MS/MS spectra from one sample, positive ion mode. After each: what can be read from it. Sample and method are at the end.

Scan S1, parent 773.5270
HIGH	579.5336; 773.5292 [C40H79NaO10P+ (precursor)]
MID	195.0025 [C3H9NaO6P+]
LOW	601.5149; 751.5453; 768.5742
Result: C40H79NaO10P+; most likely C40H79O10P as [M+Na]+. No structure assigned. (p = 0.94). RT 374 s.

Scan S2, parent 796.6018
HIGH	607.5638 [C39H75O4+]
MID	413.2652 [C19H42O7P+]; 563.4655; 580.4916; 608.5235; 621.5174; 779.5736; 796.6044 [C42H87NO10P+ (precursor)]
LOW	275.1638; 517.4608; 580.5354; 608.5646
Result: PG 36:0, C42H83O10P, [M+NH4]+; phosphatidylglycerol (or its isomer BMP) by its class-specific fragments. RT 411 s.

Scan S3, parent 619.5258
HIGH	579.5314; 619.5246 [C37H72NaO5+ (precursor)]
MID	313.2734 [C19H37O3+]; 327.2870 [C20H39O3+]; 341.3029 [C21H41O3+]; 391.2841 [C22H40NaO4+]; 478.3893; 492.4019; 614.5723
LOW	279.1571; 363.1733; 436.3365; 475.2990; 614.4777
Result: Best ion formula, uncertain: C37H72NaO5+. RT 509 s.

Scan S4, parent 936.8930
HIGH	894.8448 [C56H112NO6+ loss of C3H6]; 936.8915 [C59H118NO6+ (precursor)]
MID	88.1142
LOW	933.8838
Result: The ion is C59H118NO6+. Likely class: Glycerolipids. (p = 0.99). RT 657 s.

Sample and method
Sample metadata: run type: pooled QC
Study: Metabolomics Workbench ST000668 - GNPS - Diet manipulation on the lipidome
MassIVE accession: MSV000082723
